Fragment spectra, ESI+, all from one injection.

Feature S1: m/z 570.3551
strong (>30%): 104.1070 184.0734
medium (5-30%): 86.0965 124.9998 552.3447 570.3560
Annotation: Lipid: LPC 22:5 (C30H52NO7P, [M+H]+). Retention time: 10.3 min.
Peaks:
570.3560 C30H53NO7P+ (precursor)
552.3447 C30H51NO6P+
184.0734 C5H15NO4P+
124.9998 C2H6O4P+
104.1070 C5H14NO+
86.0965 C5H12N+

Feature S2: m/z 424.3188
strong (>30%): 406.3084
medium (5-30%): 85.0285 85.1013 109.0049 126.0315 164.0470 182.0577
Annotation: Ion C21H47NO5P+, likely [M+H]+ of C21H46NO5P; structure open. Retention time: 10.3 min.
Peaks:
406.3084 C21H45NO4P+
182.0577 C5H13NO4P+
164.0470 C5H11NO3P+
126.0315 C2H9NO3P+
109.0049 C2H6O3P+
85.1013 C6H13+
85.0285 C4H5O2+
Possible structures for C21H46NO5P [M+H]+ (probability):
CCCCCCCCCCCCCCCCOCC(O)COP(=O)(O)CCN (in silico), p=17%
none of these, p=83%

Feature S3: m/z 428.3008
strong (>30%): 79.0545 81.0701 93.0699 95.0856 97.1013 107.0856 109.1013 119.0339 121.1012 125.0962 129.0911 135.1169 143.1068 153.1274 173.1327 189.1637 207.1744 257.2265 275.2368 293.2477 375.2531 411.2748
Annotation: Ion C23H42NO6+, likely [M+NH4]+ of C23H38O6; structure open. Retention time: 10.5 min.
Peaks:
411.2748 C23H39O6+
375.2531 C23H35O4+
293.2477 C19H33O2+
275.2368 C19H31O+
207.1744 C14H23O+
189.1637 C14H21+
173.1327 C13H17+
153.1274 C10H17O+
143.1068 C8H15O2+
135.1169 C10H15+
129.0911 C7H13O2+
125.0962 C8H13O+
121.1012 C9H13+
119.0339 C4H7O4+
109.1013 C8H13+
107.0856 C8H11+
97.1013 C7H13+
95.0856 C7H11+
93.0699 C7H9+
81.0701 C6H9+
79.0545 C6H7+

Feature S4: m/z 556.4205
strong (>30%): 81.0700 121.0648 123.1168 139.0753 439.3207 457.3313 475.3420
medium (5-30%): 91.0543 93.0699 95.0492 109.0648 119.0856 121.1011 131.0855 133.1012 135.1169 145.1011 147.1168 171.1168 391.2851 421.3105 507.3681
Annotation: Ion C31H58NO7+, likely [M+NH4]+ of C31H54O7; structure open. Retention time: 10.4 min.
Peaks:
507.3681 C30H51O6+
475.3420 C29H47O5+
457.3313 C29H45O4+
439.3207 C29H43O3+
171.1168 C13H15+
147.1168 C11H15+
145.1011 C11H13+
139.0753 C8H11O2+
135.1169 C10H15+
133.1012 C10H13+
131.0855 C10H11+
123.1168 C9H15+
121.1011 C9H13+
121.0648 C8H9O+
119.0856 C9H11+
109.0648 C7H9O+
95.0492 C6H7O+
93.0699 C7H9+
91.0543 C7H7+
81.0700 C6H9+

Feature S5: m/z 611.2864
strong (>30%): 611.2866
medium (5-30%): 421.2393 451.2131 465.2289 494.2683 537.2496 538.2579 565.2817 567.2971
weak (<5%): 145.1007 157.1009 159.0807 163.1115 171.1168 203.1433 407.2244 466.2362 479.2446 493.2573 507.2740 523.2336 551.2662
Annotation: Ion C35H39N4O6+, likely [M+H]+ of C35H38N4O6; structure open. Likely class: Tetrapyrroles and derivatives. Retention time: 10.5 min.
Peaks:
611.2866 C35H39N4O6+ (precursor)
567.2971 C34H39N4O4+
565.2817 C34H37N4O4+
551.2662 C33H35N4O4+
538.2579 C34H36NO5+
537.2496 C32H33N4O4+
523.2336 C31H31N4O4+
494.2683 C33H36NO3+
479.2446 C30H31N4O2+
465.2289 C29H29N4O2+
421.2393 C28H29N4+
203.1433 C14H19O+
171.1168 C13H15+
163.1115 C11H15O+
159.0807 C11H11O+
157.1009 C12H13+
145.1007 C11H13+
Possible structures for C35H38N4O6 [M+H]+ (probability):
CCC1=C(C)C2=NC1=CC1=NC(=C(CC(=O)OC)C3=NC(=CC4=NC(=C2)C(CC)=C4C)C(C)C3CCC(=O)O)C(C(=O)O)=C1C (in silico), p=6%
CCC1c2cc3[nH]c4c(c3C)C(=O)C(C(=O)O)c4c3nc(cc4[nH]c(cc(n2)C1C)c(C(C)=O)c4C)C(C)C3CCC(=O)OC, p=6%
none of these, p=88%

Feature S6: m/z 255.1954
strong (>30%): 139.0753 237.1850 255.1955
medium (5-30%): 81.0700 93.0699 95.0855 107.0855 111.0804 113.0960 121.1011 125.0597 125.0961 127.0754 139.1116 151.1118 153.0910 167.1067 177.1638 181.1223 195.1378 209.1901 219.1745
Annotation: Level 3: related to the [M+H]+ ion of b-Caryophyllene oxide, C=C1CCC2OC2(C)CCC2C1CC2(C)C, with +H2O2 (+34.0055 Da). 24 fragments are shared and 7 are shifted. So [M+H]+ of C15H26O3. Likely change: two hydroxyls across a double bond. The scaffold is a hypothesis. Retention time: 10.4 min.
Peaks:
255.1955 C15H27O3+ (precursor)
237.1850 C15H25O2+
195.1378 C12H19O2+
181.1223 C11H17O2+
177.1638 C13H21+
167.1067 C10H15O2+
153.0910 C9H13O2+
151.1118 C10H15O+
139.1116 C9H15O+
139.0753 C8H11O2+
127.0754 C7H11O2+
125.0961 C8H13O+
125.0597 C7H9O2+
121.1011 C9H13+
111.0804 C7H11O+
107.0855 C8H11+
95.0855 C7H11+
93.0699 C7H9+
81.0700 C6H9+

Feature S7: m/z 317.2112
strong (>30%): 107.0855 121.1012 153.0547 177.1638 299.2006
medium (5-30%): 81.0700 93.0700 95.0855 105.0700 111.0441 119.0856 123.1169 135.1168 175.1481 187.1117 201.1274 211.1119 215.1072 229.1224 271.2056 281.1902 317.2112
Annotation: Composition C20H29O3+; not identified further. Retention time: 10.5 min.
Peaks:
317.2112 C20H29O3+ (precursor)
299.2006 C20H27O2+
281.1902 C20H25O+
271.2056 C19H27O+
229.1224 C15H17O2+
215.1072 C14H15O2+
201.1274 C14H17O+
187.1117 C13H15O+
177.1638 C13H21+
175.1481 C13H19+
153.0547 C8H9O3+
135.1168 C10H15+
123.1169 C9H15+
121.1012 C9H13+
119.0856 C9H11+
111.0441 C6H7O2+
107.0855 C8H11+
105.0700 C8H9+
95.0855 C7H11+
93.0700 C7H9+
81.0700 C6H9+

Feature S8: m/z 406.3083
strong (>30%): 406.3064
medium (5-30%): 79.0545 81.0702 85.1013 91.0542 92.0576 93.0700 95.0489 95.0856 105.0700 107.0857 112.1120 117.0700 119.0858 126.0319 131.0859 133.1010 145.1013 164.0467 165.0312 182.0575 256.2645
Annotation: Composition C21H45NO4P+; not identified further. This ion alone may not settle the call. Retention time: 10.4 min.
Peaks:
406.3064 C21H45NO4P+ (precursor)
256.2645 C16H34NO+
182.0575 C5H13NO4P+
165.0312 C5H10O4P+
164.0467 C5H11NO3P+
145.1013 C11H13+
133.1010 C10H13+
131.0859 C10H11+
126.0319 C2H9NO3P+
119.0858 C9H11+
117.0700 C9H9+
112.1120 C7H14N+
107.0857 C8H11+
105.0700 C8H9+
95.0856 C7H11+
95.0489 C6H7O+
93.0700 C7H9+
91.0542 C7H7+
85.1013 C6H13+
81.0702 C6H9+
79.0545 C6H7+

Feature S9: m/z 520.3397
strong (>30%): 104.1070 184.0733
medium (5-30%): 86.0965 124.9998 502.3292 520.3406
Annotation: Lipid: LPC 18:2 (C26H50NO7P, [M+H]+). Retention time: 10.1 min.
Peaks:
520.3406 C26H51NO7P+ (precursor)
502.3292 C26H49NO6P+
184.0733 C5H15NO4P+
124.9998 C2H6O4P+
104.1070 C5H14NO+
86.0965 C5H12N+

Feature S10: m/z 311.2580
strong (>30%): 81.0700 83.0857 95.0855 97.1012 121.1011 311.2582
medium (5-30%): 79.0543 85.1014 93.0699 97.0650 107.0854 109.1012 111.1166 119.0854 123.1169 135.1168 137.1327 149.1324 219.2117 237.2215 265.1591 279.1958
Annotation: Composition C19H35O3+; not identified further. Retention time: 10.2 min.
Peaks:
311.2582 C19H35O3+ (precursor)
237.2215 C16H29O+
219.2117 C16H27+
149.1324 C11H17+
137.1327 C10H17+
135.1168 C10H15+
123.1169 C9H15+
121.1011 C9H13+
119.0854 C9H11+
111.1166 C8H15+
109.1012 C8H13+
107.0854 C8H11+
97.1012 C7H13+
97.0650 C6H9O+
95.0855 C7H11+
93.0699 C7H9+
85.1014 C6H13+
83.0857 C6H11+
81.0700 C6H9+
79.0543 C6H7+

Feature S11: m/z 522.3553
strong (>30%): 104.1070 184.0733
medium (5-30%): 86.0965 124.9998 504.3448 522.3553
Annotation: lysophosphatidylcholine; LPC 18:1; C26H52NO7P; [M+H]+. Retention time: 10.4 min.
Peaks:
522.3553 C26H53NO7P+ (precursor)
504.3448 C26H51NO6P+
184.0733 C5H15NO4P+
124.9998 C2H6O4P+
104.1070 C5H14NO+
86.0965 C5H12N+

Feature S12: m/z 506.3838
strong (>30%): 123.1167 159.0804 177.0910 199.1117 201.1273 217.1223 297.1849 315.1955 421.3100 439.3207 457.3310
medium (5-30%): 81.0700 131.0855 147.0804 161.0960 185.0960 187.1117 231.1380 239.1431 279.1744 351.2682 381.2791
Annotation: Ion C30H52NO5+, likely [M+NH4]+ of C30H48O5; structure open. Retention time: 10.6 min.
Peaks:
457.3310 C29H45O4+
439.3207 C29H43O3+
421.3100 C29H41O2+
239.1431 C17H19O+
231.1380 C15H19O2+
217.1223 C14H17O2+
201.1273 C14H17O+
199.1117 C14H15O+
187.1117 C13H15O+
185.0960 C13H13O+
177.0910 C11H13O2+
161.0960 C11H13O+
159.0804 C11H11O+
147.0804 C10H11O+
131.0855 C10H11+
123.1167 C9H15+
81.0700 C6H9+

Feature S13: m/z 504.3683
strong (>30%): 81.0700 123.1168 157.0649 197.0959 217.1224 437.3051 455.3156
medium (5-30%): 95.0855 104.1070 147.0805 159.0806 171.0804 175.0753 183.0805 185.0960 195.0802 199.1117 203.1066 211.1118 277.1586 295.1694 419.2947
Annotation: Composition C30H50NO5+; not identified further. Retention time: 10.6 min.
Peaks:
455.3156 C29H43O4+
437.3051 C29H41O3+
419.2947 C29H39O2+
277.1586 C20H21O+
217.1224 C14H17O2+
211.1118 C15H15O+
203.1066 C13H15O2+
199.1117 C14H15O+
197.0959 C14H13O+
195.0802 C14H11O+
185.0960 C13H13O+
183.0805 C13H11O+
175.0753 C11H11O2+
171.0804 C12H11O+
159.0806 C11H11O+
157.0649 C11H9O+
147.0805 C10H11O+
123.1168 C9H15+
95.0855 C7H11+
81.0700 C6H9+

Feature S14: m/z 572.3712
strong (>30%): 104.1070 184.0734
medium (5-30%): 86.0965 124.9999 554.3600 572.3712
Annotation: Lipid: LPC 22:4 (C30H54NO7P, [M+H]+). The chain is known only by its carbons and double bonds. Retention time: 10.4 min.
Peaks:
572.3712 C30H55NO7P+ (precursor)
554.3600 C30H53NO6P+
184.0734 C5H15NO4P+
124.9999 C2H6O4P+
104.1070 C5H14NO+
86.0965 C5H12N+

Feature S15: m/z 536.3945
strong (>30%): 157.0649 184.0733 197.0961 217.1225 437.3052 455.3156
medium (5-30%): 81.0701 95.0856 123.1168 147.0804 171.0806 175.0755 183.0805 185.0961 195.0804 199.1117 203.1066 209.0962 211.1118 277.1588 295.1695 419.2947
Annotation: Precursor ion composition C31H54NO6+; no structure assigned. Retention time: 10.5 min.
Peaks:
455.3156 C29H43O4+
437.3052 C29H41O3+
419.2947 C29H39O2+
277.1588 C20H21O+
217.1225 C14H17O2+
211.1118 C15H15O+
209.0962 C15H13O+
203.1066 C13H15O2+
199.1117 C14H15O+
197.0961 C14H13O+
195.0804 C14H11O+
185.0961 C13H13O+
184.0733 C9H12O4+•
183.0805 C13H11O+
175.0755 C11H11O2+
171.0806 C12H11O+
157.0649 C11H9O+
147.0804 C10H11O+
123.1168 C9H15+
95.0856 C7H11+
81.0701 C6H9+

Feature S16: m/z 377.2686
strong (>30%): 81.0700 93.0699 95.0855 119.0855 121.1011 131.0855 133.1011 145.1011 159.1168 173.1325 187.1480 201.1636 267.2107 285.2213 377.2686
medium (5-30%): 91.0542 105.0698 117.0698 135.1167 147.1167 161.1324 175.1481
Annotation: Composition C23H37O4+; not identified further. Retention time: 10.1 min.
Peaks:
377.2686 C23H37O4+ (precursor)
285.2213 C20H29O+
267.2107 C20H27+
201.1636 C15H21+
187.1480 C14H19+
175.1481 C13H19+
173.1325 C13H17+
161.1324 C12H17+
159.1168 C12H15+
147.1167 C11H15+
145.1011 C11H13+
135.1167 C10H15+
133.1011 C10H13+
131.0855 C10H11+
121.1011 C9H13+
119.0855 C9H11+
117.0698 C9H9+
105.0698 C8H9+
95.0855 C7H11+
93.0699 C7H9+
91.0542 C7H7+
81.0700 C6H9+

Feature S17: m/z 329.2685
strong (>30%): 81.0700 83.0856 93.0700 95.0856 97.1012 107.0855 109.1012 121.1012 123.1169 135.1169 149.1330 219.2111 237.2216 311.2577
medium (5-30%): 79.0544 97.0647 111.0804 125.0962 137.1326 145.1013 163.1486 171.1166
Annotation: Composition C19H37O4+; not identified further. Retention time: 10.3 min.
Peaks:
311.2577 C19H35O3+
237.2216 C16H29O+
219.2111 C16H27+
171.1166 C13H15+
163.1486 C12H19+
149.1330 C11H17+
145.1013 C11H13+
137.1326 C10H17+
135.1169 C10H15+
125.0962 C8H13O+
123.1169 C9H15+
121.1012 C9H13+
111.0804 C7H11O+
109.1012 C8H13+
107.0855 C8H11+
97.1012 C7H13+
97.0647 C6H9O+
95.0856 C7H11+
93.0700 C7H9+
83.0856 C6H11+
81.0700 C6H9+
79.0544 C6H7+

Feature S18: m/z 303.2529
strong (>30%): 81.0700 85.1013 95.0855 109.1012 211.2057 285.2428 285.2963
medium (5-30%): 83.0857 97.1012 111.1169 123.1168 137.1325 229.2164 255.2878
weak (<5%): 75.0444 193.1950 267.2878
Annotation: [M+H]+ of C17H34O4. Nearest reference: MG 14:0; the fit is partial. Retention time: 10.1 min.
Peaks:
285.2428 C17H33O3+
229.2164 C14H29O2+
211.2057 C14H27O+
193.1950 C14H25+
137.1325 C10H17+
123.1168 C9H15+
111.1169 C8H15+
109.1012 C8H13+
97.1012 C7H13+
95.0855 C7H11+
85.1013 C6H13+
83.0857 C6H11+
81.0700 C6H9+
75.0444 C3H7O2+

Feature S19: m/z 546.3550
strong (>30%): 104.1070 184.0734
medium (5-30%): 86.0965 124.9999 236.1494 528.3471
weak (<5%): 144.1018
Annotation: Level 3: LPC 20:3 | C28H52NO7P | [M+H]+. Retention time: 10.3 min.
Peaks:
184.0734 C5H15NO4P+
144.1018 C7H14NO2+
124.9999 C2H6O4P+
104.1070 C5H14NO+
86.0965 C5H12N+

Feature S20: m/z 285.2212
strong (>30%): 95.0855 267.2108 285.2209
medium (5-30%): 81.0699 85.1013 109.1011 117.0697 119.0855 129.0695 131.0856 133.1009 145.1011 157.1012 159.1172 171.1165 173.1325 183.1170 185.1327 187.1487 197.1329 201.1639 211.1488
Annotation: Composition C20H29O+; not identified further. Possibly an in-source product of S16. Retention time: 10.1 min.
Peaks:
285.2209 C20H29O+ (precursor)
267.2108 C20H27+
211.1488 C16H19+
201.1639 C15H21+
197.1329 C15H17+
187.1487 C14H19+
185.1327 C14H17+
183.1170 C14H15+
173.1325 C13H17+
171.1165 C13H15+
159.1172 C12H15+
157.1012 C12H13+
145.1011 C11H13+
133.1009 C10H13+
131.0856 C10H11+
129.0695 C10H9+
119.0855 C9H11+
117.0697 C9H9+
109.1011 C8H13+
95.0855 C7H11+
85.1013 C6H13+
81.0699 C6H9+

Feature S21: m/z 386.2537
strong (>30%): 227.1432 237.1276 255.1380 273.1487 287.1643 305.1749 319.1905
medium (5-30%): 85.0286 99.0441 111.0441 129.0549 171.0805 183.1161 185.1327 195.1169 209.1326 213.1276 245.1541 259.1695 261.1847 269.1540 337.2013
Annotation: Ion C20H36NO6+, likely [M+NH4]+ of C20H32O6; structure open. Retention time: 10.4 min.
Peaks:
337.2013 C19H29O5+
319.1905 C19H27O4+
305.1749 C18H25O4+
287.1643 C18H23O3+
273.1487 C17H21O3+
269.1540 C18H21O2+
261.1847 C17H25O2+
259.1695 C17H23O2+
255.1380 C17H19O2+
209.1326 C16H17+
195.1169 C15H15+
185.1327 C14H17+
183.1161 C14H15+
171.0805 C12H11O+
129.0549 C6H9O3+
111.0441 C6H7O2+
99.0441 C5H7O2+
85.0286 C4H5O2+

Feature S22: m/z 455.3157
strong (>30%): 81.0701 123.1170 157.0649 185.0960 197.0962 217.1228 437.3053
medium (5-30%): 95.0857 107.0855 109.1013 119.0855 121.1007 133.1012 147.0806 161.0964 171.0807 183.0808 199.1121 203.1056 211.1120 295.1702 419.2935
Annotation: Composition C29H43O4+; not identified further. Retention time: 10.5 min.
Peaks:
437.3053 C29H41O3+
419.2935 C29H39O2+
295.1702 C20H23O2+
217.1228 C14H17O2+
211.1120 C15H15O+
199.1121 C14H15O+
197.0962 C14H13O+
185.0960 C13H13O+
183.0808 C13H11O+
171.0807 C12H11O+
161.0964 C11H13O+
157.0649 C11H9O+
147.0806 C10H11O+
133.1012 C10H13+
123.1170 C9H15+
121.1007 C9H13+
119.0855 C9H11+
109.1013 C8H13+
107.0855 C8H11+
95.0857 C7H11+
81.0701 C6H9+

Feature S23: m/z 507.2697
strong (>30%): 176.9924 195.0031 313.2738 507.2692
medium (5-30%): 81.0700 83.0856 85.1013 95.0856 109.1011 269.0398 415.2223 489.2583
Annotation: Lipid LPG 16:0 (C22H45O9P, [M+Na]+); chains and positions are not fixed. Retention time: 10.6 min.
Peaks:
507.2692 C22H45NaO9P+ (precursor)
489.2583 C22H43NaO8P+
415.2223 C19H37NaO6P+
313.2738 C19H37O3+
269.0398 C6H15NaO8P+
195.0031 C3H9NaO6P+
176.9924 C3H7NaO5P+
109.1011 C8H13+
95.0856 C7H11+
85.1013 C6H13+
83.0856 C6H11+
81.0700 C6H9+

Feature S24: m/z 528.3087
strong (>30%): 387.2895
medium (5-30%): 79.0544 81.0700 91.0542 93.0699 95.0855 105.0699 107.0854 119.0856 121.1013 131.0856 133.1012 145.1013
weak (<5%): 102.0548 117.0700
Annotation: Lipid: LPE 22:5 (C27H46NO7P, [M+H]+). The chain is known only by its carbons and double bonds. Retention time: 10.2 min.
Peaks:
387.2895 C25H39O3+
145.1013 C11H13+
133.1012 C10H13+
131.0856 C10H11+
121.1013 C9H13+
119.0856 C9H11+
117.0700 C9H9+
107.0854 C8H11+
105.0699 C8H9+
102.0548 C4H8NO2+
95.0855 C7H11+
93.0699 C7H9+
91.0542 C7H7+
81.0700 C6H9+
79.0544 C6H7+

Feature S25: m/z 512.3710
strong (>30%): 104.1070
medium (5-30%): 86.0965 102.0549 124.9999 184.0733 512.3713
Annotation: Composition C25H55NO7P+; not identified further. Likely class: Glycerophospholipids. Retention time: 10.2 min.
Peaks:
512.3713 C25H55NO7P+ (precursor)
184.0733 C5H15NO4P+
124.9999 C2H6O4P+
104.1070 C5H14NO+
102.0549 C4H8NO2+
86.0965 C5H12N+

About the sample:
Source given for the study: environmental samples
Mass spectrometer: Q Exactive
Study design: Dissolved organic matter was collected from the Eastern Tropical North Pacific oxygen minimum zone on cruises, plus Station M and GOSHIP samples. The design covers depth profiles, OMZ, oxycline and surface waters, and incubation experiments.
Extract: solid phase extraction (PPL), methanol
Method: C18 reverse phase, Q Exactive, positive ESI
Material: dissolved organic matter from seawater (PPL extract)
Title: Lab ETNP 2017 and 2018
Accession: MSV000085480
